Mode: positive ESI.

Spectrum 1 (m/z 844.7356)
[91.054,11.5] C7H7+; [93.069,8.4] C7H9+; [95.085,29.3] C7H11+; [97.101,8.9] C7H13+; [105.069,9.8] C8H9+; [107.085,6.9] C8H11+; [109.101,22.6] C8H13+; [117.070,6.8] C9H9+; [119.085,14.5] C9H11+; [121.101,11.3] C9H13+; [123.117,13.4] C9H15+; [131.085,8.3] C10H11+; [133.101,13.5] C10H13+; [135.117,9.0] C10H15+; [137.132,9.7] C10H17+; [145.101,6.8] C11H13+; [147.117,7.4] C11H15+; [149.132,5.5] C11H17+; [161.132,7.4] C12H17+; [171.116,5.9] C13H15+; [203.179,23.2] C15H23+; [211.205,9.8] C14H27O+; [239.237,13.7] C16H31O+; [265.252,5.8] C18H33O+; [269.226,10.0] C20H29+; [285.242,22.5] C17H33O3+; [287.236,8.5] C20H31O+; [313.273,30.6] C19H37O3+; [523.472,100.0] C33H63O4+; [545.456,16.6] C35H61O4+; [547.471,12.7] C35H63O4+; [551.503,9.4] C35H67O4+; [571.471,45.9] C37H63O4+; [575.502,22.2] C37H67O4+; [577.518,47.4] C37H69O4+; [599.503,18.2] C39H67O4+
Interpretation: triacylglycerol; TG 50:4; C53H94O6; [M+NH4]+. RT 27.2 min.

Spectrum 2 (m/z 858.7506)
[95.085,16.5] C7H11+; [97.101,5.4] C7H13+; [107.085,3.4]; [109.101,10.0] C8H13+; [121.101,7.4] C9H13+; [123.117,9.4] C9H15+; [133.101,3.0]; [135.117,4.9] C10H15+; [137.132,5.2] C10H17+; [149.133,4.0]; [161.132,2.8]; [163.148,5.4] C12H19+; [175.147,2.4]; [225.220,4.5] C15H29O+; [245.226,6.4] C18H29+; [263.237,13.4] C18H31O+; [299.257,3.6]; [319.261,1.8]; [473.432,1.8]; [482.789,2.0]; [559.475,5.2]; [561.487,100.0] C36H65O4+; [573.488,6.3] C37H65O4+; [587.502,9.3] C38H67O4+; [599.502,46.5] C39H67O4+; [615.918,2.3]; [627.172,1.7]; [711.517,2.2]
Interpretation: Lipid: TG 51:4 (C54H96O6, [M+NH4]+). Only the total of carbons and double bonds is known. RT 27.0 min.

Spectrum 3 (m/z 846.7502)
[93.070,3.2]; [95.085,16.4] C7H11+; [97.101,9.0] C7H13+; [107.085,5.7] C8H11+; [109.101,15.4] C8H13+; [111.116,4.8] C8H15+; [121.101,11.6] C9H13+; [123.116,7.6] C9H15+; [131.822,1.5]; [135.117,11.2] C10H15+; [137.132,6.3] C10H17+; [149.132,9.6] C11H17+; [163.148,3.7]; [175.145,1.7]; [209.191,2.2]; [211.205,2.8]; [219.210,4.2] C16H27+; [237.221,14.8] C16H29O+; [247.242,3.7]; [263.238,4.6]; [265.252,11.7] C18H33O+; [311.258,2.6]; [339.283,3.2]; [374.414,2.0]; [547.471,90.2] C35H63O4+; [549.486,30.6] C35H65O4+; [573.488,11.0] C37H65O4+; [575.502,100.0] C37H67O4+; [601.517,19.8] C39H69O4+; [603.532,7.5] C39H71O4+; [642.538,1.7]; [697.926,2.2]; [700.476,2.3]
Interpretation: [M+NH4]+ of TG 50:3, C53H96O6 (rule-based lipid annotation). RT 27.2 min.

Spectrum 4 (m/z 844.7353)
[93.069,16.6] C7H9+; [95.085,37.9] C7H11+; [97.101,10.3] C7H13+; [107.085,15.6] C8H11+; [109.101,28.2] C8H13+; [119.085,7.3] C9H11+; [121.101,28.0] C9H13+; [123.117,19.4] C9H15+; [133.101,10.3] C10H13+; [135.117,23.7] C10H15+; [137.132,10.0] C10H17+; [147.117,8.6] C11H15+; [149.132,13.9] C11H17+; [161.132,8.3] C12H17+; [163.148,17.7] C12H19+; [237.221,11.9] C16H29O+; [239.237,10.3] C16H31O+; [243.210,13.9] C18H27+; [261.221,13.7] C18H29O+; [263.237,9.0] C18H31O+; [265.252,9.9] C18H33O+; [285.242,10.0] C17H33O3+; [311.258,11.7] C19H35O3+; [313.273,20.7] C19H37O3+; [337.273,10.1] C21H37O3+; [339.288,14.5] C21H39O3+; [523.472,7.9] C33H63O4+; [545.455,33.1] C35H61O4+; [547.472,48.3] C35H63O4+; [549.487,100.0] C35H65O4+; [571.471,58.3] C37H63O4+; [573.486,36.3] C37H65O4+; [575.502,29.3] C37H67O4+; [599.503,31.8] C39H67O4+; [601.518,11.5] C39H69O4+; [603.534,23.6] C39H71O4+
Interpretation: [M+NH4]+ of TG 50:4, C53H94O6 (rule-based lipid annotation). RT 27.0 min.

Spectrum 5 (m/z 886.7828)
[93.069,5.5] C7H9+; [95.085,20.2] C7H11+; [97.101,5.3] C7H13+; [107.085,5.1] C8H11+; [109.101,14.1] C8H13+; [111.116,2.5]; [119.085,2.7]; [121.101,9.8] C9H13+; [123.117,9.4] C9H15+; [133.101,4.0] C10H13+; [135.117,8.2] C10H15+; [137.132,5.5] C10H17+; [147.117,3.4]; [149.132,6.3] C11H17+; [151.148,3.0]; [161.132,4.4] C12H17+; [163.148,4.4] C12H19+; [175.148,3.4]; [245.226,5.1] C18H29+; [253.252,4.3] C17H33O+; [261.220,2.5]; [263.236,15.8] C18H31O+; [265.252,4.1] C18H33O+; [327.288,3.3]; [337.273,4.0]; [339.288,2.8]; [563.502,4.6] C36H67O4+; [575.502,3.6]; [587.502,23.5] C38H67O4+; [589.518,100.0] C38H69O4+; [591.534,8.4] C38H71O4+; [599.502,46.5] C39H67O4+; [601.517,15.8] C39H69O4+; [603.533,2.5]; [606.617,2.5]; [613.518,5.8] C40H69O4+
Interpretation: triacylglycerol; TG 53:4; C56H100O6; [M+NH4]+. RT 27.7 min.

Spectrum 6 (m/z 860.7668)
[93.069,4.1] C7H9+; [95.085,21.9] C7H11+; [97.101,7.1] C7H13+; [107.085,3.7]; [109.101,14.6] C8H13+; [111.116,4.5] C8H15+; [121.101,11.4] C9H13+; [123.117,11.8] C9H15+; [133.101,2.5]; [135.117,11.5] C10H15+; [137.132,6.2] C10H17+; [147.116,2.1]; [149.132,6.1] C11H17+; [151.148,2.7]; [161.132,2.4]; [163.147,4.1] C12H19+; [165.164,2.4]; [175.148,2.8]; [225.221,5.7] C15H29O+; [239.236,3.4]; [245.226,4.2] C18H29+; [247.241,3.3]; [251.236,5.2] C17H31O+; [263.236,14.2] C18H31O+; [265.252,10.1] C18H33O+; [299.257,3.3]; [319.262,1.9]; [337.273,2.8]; [339.289,2.7]; [561.487,61.0] C36H65O4+; [563.502,100.0] C36H67O4+; [573.487,5.1] C37H65O4+; [575.502,38.6] C37H67O4+; [587.502,34.3] C38H67O4+; [589.518,11.0] C38H69O4+; [601.518,55.3] C39H69O4+
Interpretation: [M+NH4]+ of TG 51:3, C54H98O6 (rule-based lipid annotation). RT 27.5 min.

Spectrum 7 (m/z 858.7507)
[93.069,8.9] C7H9+; [95.085,27.5] C7H11+; [97.101,6.6] C7H13+; [107.085,8.9] C8H11+; [109.101,20.6] C8H13+; [111.116,4.4] C8H15+; [119.085,3.6]; [121.101,18.4] C9H13+; [123.117,14.6] C9H15+; [133.101,5.3] C10H13+; [135.117,15.7] C10H15+; [137.132,8.7] C10H17+; [147.117,4.7] C11H15+; [149.132,9.8] C11H17+; [151.148,4.5] C11H19+; [161.132,5.7] C12H17+; [163.148,8.1] C12H19+; [175.148,4.7] C13H19+; [205.195,6.7] C15H25+; [225.221,6.0] C15H29O+; [245.226,5.5] C18H29+; [261.221,6.4] C18H29O+; [263.236,18.1] C18H31O+; [265.252,8.3] C18H33O+; [299.257,5.4] C18H35O3+; [337.273,18.6] C21H37O3+; [339.289,18.7] C21H39O3+; [559.471,25.9] C36H63O4+; [561.487,100.0] C36H65O4+; [563.503,32.7] C36H67O4+; [573.486,11.6] C37H65O4+; [575.503,10.2] C37H67O4+; [585.488,16.2] C38H65O4+; [587.503,5.4] C38H67O4+; [599.503,43.3] C39H67O4+; [601.518,40.8] C39H69O4+
Interpretation: triacylglycerol; TG 51:4; C54H96O6; [M+NH4]+. RT 27.2 min.

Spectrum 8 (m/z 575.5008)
[91.054,4.5] C7H7+; [93.069,14.0] C7H9+; [95.085,76.8] C7H11+; [97.064,2.9]; [97.101,19.0] C7H13+; [99.080,2.9]; [105.069,4.0] C8H9+; [107.085,13.6] C8H11+; [109.101,52.8] C8H13+; [111.080,3.9] C7H11O+; [111.116,9.0] C8H15+; [119.085,5.3] C9H11+; [121.101,27.5] C9H13+; [123.117,33.0] C9H15+; [125.096,2.9]; [133.101,9.4] C10H13+; [135.117,24.3] C10H15+; [137.132,18.6] C10H17+; [147.117,8.0] C11H15+; [149.132,14.0] C11H17+; [151.148,7.6] C11H19+; [153.127,4.3] C10H17O+; [161.132,9.6] C12H17+; [163.148,9.8] C12H19+; [165.163,3.9] C12H21+; [175.148,8.2] C13H19+; [177.163,3.1] C13H21+; [189.163,3.1] C14H21+; [219.210,4.3] C16H27+; [221.226,2.7]; [237.221,6.0] C16H29O+; [239.237,11.0] C16H31O+; [245.226,7.7] C18H29+; [263.236,22.4] C18H31O+; [265.252,4.7] C18H33O+; [575.502,100.0] C37H67O4+ precursor
Interpretation: Composition C37H67O4+; not identified further. Likely class: Glycerolipids. Confidence 0.99. RT 27.3 min.

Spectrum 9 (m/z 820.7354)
[93.069,2.0]; [95.085,20.7] C7H11+; [97.101,6.5] C7H13+; [107.085,2.5]; [109.101,15.9] C8H13+; [111.117,3.9]; [119.085,1.5]; [121.101,4.1] C9H13+; [123.117,11.7] C9H15+; [133.101,1.9]; [135.117,3.9]; [137.132,7.3] C10H17+; [147.117,1.6]; [149.132,2.6]; [151.148,2.6]; [161.132,2.1]; [163.148,2.5]; [165.164,1.6]; [175.148,1.6]; [211.205,11.6] C14H27O+; [239.237,9.6] C16H31O+; [245.226,4.2] C18H29+; [263.237,11.6] C18H31O+; [285.241,4.0]; [313.274,6.2] C19H37O3+; [319.266,1.2]; [337.274,1.4]; [519.442,1.7]; [521.455,8.3] C33H61O4+; [523.471,100.0] C33H63O4+; [547.471,93.2] C35H63O4+; [549.488,6.9] C35H65O4+; [551.504,3.1]; [575.502,74.3] C37H67O4+; [577.516,4.6] C37H69O4+; [603.535,2.3]
Interpretation: [M+NH4]+ of TG 48:2, C51H94O6 (rule-based lipid annotation). RT 27.4 min.

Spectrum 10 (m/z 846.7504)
[91.054,4.1] C7H7+; [93.069,10.0] C7H9+; [95.085,25.0] C7H11+; [97.101,7.5] C7H13+; [107.085,8.7] C8H11+; [109.101,18.2] C8H13+; [111.116,3.9]; [119.085,3.3]; [121.101,14.1] C9H13+; [123.117,12.3] C9H15+; [133.101,4.1] C10H13+; [135.117,10.0] C10H15+; [137.132,6.9] C10H17+; [145.101,3.6]; [147.117,4.5] C11H15+; [149.132,7.1] C11H17+; [151.148,3.3]; [159.117,3.4]; [161.132,4.3] C12H17+; [163.148,13.4] C12H19+; [173.132,4.3] C13H17+; [177.164,3.9]; [239.237,17.7] C16H31O+; [243.210,12.3] C18H27+; [261.221,13.0] C18H29O+; [265.253,3.2]; [313.273,37.4] C19H37O3+; [523.471,7.1] C33H63O4+; [547.471,13.0] C35H63O4+; [549.486,20.8] C35H65O4+; [551.503,92.6] C35H67O4+; [573.486,100.0] C37H65O4+; [575.502,17.2] C37H67O4+; [577.518,15.0] C37H69O4+; [601.517,7.9] C39H69O4+; [605.550,3.7]
Interpretation: [M+NH4]+ of TG 50:3, C53H96O6 (rule-based lipid annotation). RT 27.5 min.

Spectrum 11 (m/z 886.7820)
[93.069,7.4] C7H9+; [95.085,32.3] C7H11+; [97.101,13.6] C7H13+; [107.085,7.4] C8H11+; [109.101,20.7] C8H13+; [111.117,5.8] C8H15+; [121.101,17.8] C9H13+; [123.116,11.6] C9H15+; [133.101,4.4] C10H13+; [135.117,15.9] C10H15+; [137.132,7.3] C10H17+; [149.132,8.6] C11H17+; [151.148,5.9] C11H19+; [153.127,3.6]; [161.132,4.9] C12H17+; [163.148,6.1] C12H19+; [175.148,4.8] C13H19+; [233.226,4.4] C17H29+; [245.226,6.0] C18H29+; [247.242,3.3]; [251.237,10.2] C17H31O+; [263.236,17.9] C18H31O+; [265.252,13.5] C18H33O+; [325.273,4.0] C20H37O3+; [327.289,3.5]; [337.271,4.1] C21H37O3+; [339.290,4.5] C21H39O3+; [587.502,53.8] C38H67O4+; [588.506,27.4]; [589.518,100.0] C38H69O4+; [590.521,43.3]; [599.503,21.7] C39H67O4+; [600.506,11.2]; [601.518,50.8] C39H69O4+; [602.521,23.3]; [870.754,7.8] C55H100NO6+
Interpretation: Level 3: TG 53:4 | C56H100O6 | [M+NH4]+. RT 27.5 min.

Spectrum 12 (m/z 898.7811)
[91.054,3.5]; [93.070,6.9] C7H9+; [95.085,22.4] C7H11+; [97.101,5.1] C7H13+; [105.069,2.5]; [107.085,7.1] C8H11+; [109.101,12.6] C8H13+; [111.117,2.3]; [119.085,3.1]; [121.101,12.6] C9H13+; [123.116,9.5] C9H15+; [133.101,4.5] C10H13+; [135.117,12.3] C10H15+; [137.132,6.1] C10H17+; [147.117,5.6] C11H15+; [149.132,8.2] C11H17+; [151.148,3.8]; [161.132,4.4] C12H17+; [163.148,6.0] C12H19+; [173.132,1.7]; [175.148,5.3] C13H19+; [177.163,1.9]; [245.225,4.6] C18H29+; [247.242,3.6]; [261.221,3.1]; [263.236,17.7] C18H31O+; [265.252,10.6] C18H33O+; [289.253,2.6]; [319.264,2.0]; [337.273,5.8] C21H37O3+; [339.290,4.9] C21H39O3+; [575.503,12.9] C37H67O4+; [599.502,62.4] C39H67O4+; [601.517,100.0] C39H69O4+; [603.532,11.1] C39H71O4+; [625.514,10.1]
Interpretation: [M+NH4]+ of TG 54:5, C57H100O6 (rule-based lipid annotation). RT 27.4 min.

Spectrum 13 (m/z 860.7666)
[93.069,4.8] C7H9+; [95.085,25.8] C7H11+; [97.101,8.5] C7H13+; [107.085,5.7] C8H11+; [109.101,18.7] C8H13+; [111.116,5.3] C8H15+; [121.101,14.3] C9H13+; [123.117,13.5] C9H15+; [133.101,3.7]; [135.117,12.2] C10H15+; [137.132,8.1] C10H17+; [149.132,8.0] C11H17+; [151.148,4.7] C11H19+; [163.148,5.7] C12H19+; [175.148,3.4]; [225.221,6.3] C15H29O+; [239.237,5.8] C16H31O+; [245.226,4.4] C18H29+; [247.241,4.3] C18H31+; [251.236,6.4] C17H31O+; [263.236,15.0] C18H31O+; [265.252,11.3] C18H33O+; [299.258,3.9]; [313.273,4.5] C19H37O3+; [337.272,3.4]; [339.288,8.5] C21H39O3+; [561.487,68.9] C36H65O4+; [563.502,100.0] C36H67O4+; [565.515,5.1] C36H69O4+; [573.486,9.7] C37H65O4+; [575.502,44.2] C37H67O4+; [577.516,6.5] C37H69O4+; [587.502,49.7] C38H67O4+; [589.517,9.1] C38H69O4+; [601.518,54.1] C39H69O4+; [603.534,10.8] C39H71O4+
Interpretation: [M+NH4]+ of TG 51:3, C54H98O6 (rule-based lipid annotation). RT 27.6 min.

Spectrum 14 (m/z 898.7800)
[93.069,5.2] C7H9+; [95.085,16.0] C7H11+; [97.101,3.5]; [105.069,1.4]; [107.085,3.9]; [109.101,12.2] C8H13+; [111.117,2.4]; [119.085,2.5]; [121.101,8.0] C9H13+; [123.116,6.7] C9H15+; [133.101,3.5]; [135.116,7.6] C10H15+; [137.132,3.7]; [147.116,3.4]; [149.132,6.4] C11H17+; [151.147,2.7]; [153.127,1.5]; [158.207,1.0]; [161.131,3.7]; [163.148,4.2] C12H19+; [175.148,3.8]; [177.162,1.4]; [189.163,1.4]; [245.225,5.1] C18H29+; [247.242,3.1]; [263.237,14.7] C18H31O+; [265.253,8.7] C18H33O+; [319.262,2.1]; [337.273,3.3]; [339.288,3.9]; [576.505,1.1]; [595.234,1.1]; [599.503,51.2] C39H67O4+; [601.518,100.0] C39H69O4+; [881.744,1.1]
Interpretation: Lipid: TG 54:5 (C57H100O6, [M+NH4]+). RT 27.3 min.

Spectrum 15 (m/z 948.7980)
[295.229,1.7]; [313.279,3.4]; [339.344,2.3]; [575.549,2.2]; [599.618,1.5]; [601.570,100.0] C44H73+; [603.548,15.6] C43H71O+; [625.574,1.7]; [627.591,6.5] C39H79O5+; [649.562,16.5] C40H75NO5+•; [651.573,9.8]; [675.564,2.0]; [913.858,3.4]; [931.856,48.0]
Interpretation: Ion C61H106NO6+, likely [M+NH4]+ of C61H102O6; structure open. Likely class: Glycerolipids. Confidence 1.00. RT 27.4 min.

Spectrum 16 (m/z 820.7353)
[95.085,13.6] C7H11+; [97.101,7.4] C7H13+; [109.101,11.1] C8H13+; [111.117,5.4] C8H15+; [121.101,9.3] C9H13+; [123.117,5.2] C9H15+; [135.117,12.6] C10H15+; [137.132,2.9]; [151.147,2.5]; [169.142,2.1]; [183.175,2.6]; [200.111,2.0]; [202.992,2.1]; [211.205,4.8] C14H27O+; [219.211,3.0]; [237.220,8.9] C16H29O+; [247.243,4.2] C18H31+; [265.252,14.0] C18H33O+; [283.258,2.0]; [283.298,2.3]; [306.103,2.0]; [334.061,2.1]; [339.291,3.4]; [414.484,2.1]; [441.036,2.2]; [459.488,2.0]; [516.073,2.0]; [521.456,100.0] C33H61O4+; [547.472,29.8] C35H63O4+; [549.487,60.0] C35H65O4+; [560.711,2.2]; [575.502,41.4] C37H67O4+; [577.517,13.0] C37H69O4+; [603.531,23.3] C39H71O4+; [648.711,2.0]; [681.531,2.4]
Interpretation: Level 3: TG 48:2 | C51H94O6 | [M+NH4]+. RT 27.2 min.

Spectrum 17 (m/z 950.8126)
[91.054,32.3] C7H7+; [93.069,33.3] C7H9+; [95.085,77.9] C7H11+; [97.101,17.3] C7H13+; [105.069,34.5] C8H9+; [107.085,30.9] C8H11+; [109.101,52.2] C8H13+; [117.070,17.0] C9H9+; [119.085,32.9] C9H11+; [121.101,52.0] C9H13+; [123.117,31.3] C9H15+; [131.085,29.3] C10H11+; [133.101,39.6] C10H13+; [135.117,42.7] C10H15+; [137.132,18.1] C10H17+; [145.101,23.5] C11H13+; [147.117,24.4] C11H15+; [149.132,25.5] C11H17+; [161.132,20.8] C12H17+; [163.148,16.7] C12H19+; [175.148,19.2] C13H19+; [203.179,24.6] C15H23+; [263.236,30.2] C18H31O+; [265.252,29.3] C18H33O+; [315.268,32.1] C22H35O+; [339.289,21.0] C21H39O3+; [341.283,18.1] C24H37O+; [575.502,32.0] C37H67O4+; [576.506,18.0]; [601.518,100.0] C39H69O4+; [602.521,55.7]; [651.533,71.9] C43H71O4+; [652.537,50.9]; [653.549,87.8] C43H73O4+; [654.553,64.7]; [677.549,19.9] C45H73O4+
Interpretation: [M+NH4]+ of TG 58:7, C61H104O6 (rule-based lipid annotation). RT 27.6 min.

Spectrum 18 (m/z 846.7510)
[93.069,4.7] C7H9+; [95.085,21.6] C7H11+; [97.101,7.9] C7H13+; [107.085,3.9]; [109.101,14.7] C8H13+; [111.117,4.2] C8H15+; [121.101,10.8] C9H13+; [123.117,12.0] C9H15+; [133.101,2.7]; [135.116,12.5] C10H15+; [137.132,7.8] C10H17+; [149.132,6.5] C11H17+; [151.147,2.7]; [161.132,2.2]; [163.147,4.0] C12H19+; [165.164,1.8]; [175.148,2.9]; [211.205,4.8] C14H27O+; [219.210,4.3] C16H27+; [237.221,9.3] C16H29O+; [239.237,5.8] C16H31O+; [245.226,4.9] C18H29+; [263.236,12.6] C18H31O+; [265.252,7.9] C18H33O+; [285.242,1.8]; [311.255,1.9]; [313.273,3.5]; [337.271,2.4]; [339.288,2.6]; [547.471,42.7] C35H63O4+; [549.486,100.0] C35H65O4+; [551.501,2.9]; [573.486,61.9] C37H65O4+; [575.502,52.7] C37H67O4+; [577.526,2.3]; [601.517,38.2] C39H69O4+
Interpretation: [M+NH4]+ of TG 50:3, C53H96O6 (rule-based lipid annotation). RT 27.3 min.

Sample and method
Species: Homo sapiens
Instrument: LTQ Velos ETD
Study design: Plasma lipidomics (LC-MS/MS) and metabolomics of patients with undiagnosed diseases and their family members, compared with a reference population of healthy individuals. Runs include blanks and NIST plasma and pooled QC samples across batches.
Material: blood plasma
Method: LC-MS/MS lipidomics, positive mode
Project: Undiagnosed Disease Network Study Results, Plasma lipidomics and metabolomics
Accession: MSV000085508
